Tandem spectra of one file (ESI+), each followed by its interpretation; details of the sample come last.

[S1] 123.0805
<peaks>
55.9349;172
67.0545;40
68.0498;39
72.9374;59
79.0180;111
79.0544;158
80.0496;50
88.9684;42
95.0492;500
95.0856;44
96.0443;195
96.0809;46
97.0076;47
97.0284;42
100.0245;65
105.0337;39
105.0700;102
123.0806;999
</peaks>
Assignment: Likely formula C8H10O ([M+H]+, ion C8H11O+). Eluted at 0.0 min.
Candidates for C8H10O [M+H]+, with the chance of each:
- 4-Ethylphenol, CCc1ccc(O)cc1, p=0.12
- 2-Ethylphenol, CCc1ccccc1O, p=0.07
- 3-Ethylphenol, CCc1cccc(O)c1, p=0.06
- 2-Phenylethanol, OCCc1ccccc1, p=0.03
- 1-Phenylethanol, CC(O)c1ccccc1, p=0.03
- not listed, p=0.69
Fragment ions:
- 67.0545: C5H7+
- 79.0180: C5H3O+
- 79.0544: C6H7+
- 95.0492: C6H7O+
- 95.0856: C7H11+
- 105.0700: C8H9+
- 123.0806: C8H11O+ (precursor)

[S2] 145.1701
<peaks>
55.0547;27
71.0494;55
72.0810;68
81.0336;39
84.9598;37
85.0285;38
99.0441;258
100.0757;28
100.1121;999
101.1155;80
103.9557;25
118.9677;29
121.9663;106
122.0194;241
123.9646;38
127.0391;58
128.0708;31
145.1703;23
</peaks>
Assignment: Likely formula C8H20N2 ([M+H]+, ion C8H21N2+). Likely class: Organonitrogen compounds. Eluted at 0.1 min.
Fragment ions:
- 72.0810: C4H10N+
- 100.1121: C6H14N+
- 145.1703: C8H21N2+ (precursor)

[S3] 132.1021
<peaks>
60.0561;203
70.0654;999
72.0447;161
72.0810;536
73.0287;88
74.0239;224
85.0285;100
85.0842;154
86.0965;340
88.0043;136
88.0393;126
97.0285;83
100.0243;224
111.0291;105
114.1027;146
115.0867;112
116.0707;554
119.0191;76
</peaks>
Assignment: Likely formula C6H13NO2 ([M+H]+, ion C6H14NO2+). Eluted at 0.2 min.
Candidates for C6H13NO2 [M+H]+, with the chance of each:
- Leucine, CC(C)CC(N)C(=O)O, p=0.15
- not listed, p=0.85
Fragment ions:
- 70.0654: C4H8N+
- 72.0447: C3H6NO+
- 72.0810: C4H10N+
- 73.0287: C3H5O2+
- 74.0239: C2H4NO2+
- 86.0965: C5H12N+
- 88.0393: C3H6NO2+
- 116.0707: C5H10NO2+

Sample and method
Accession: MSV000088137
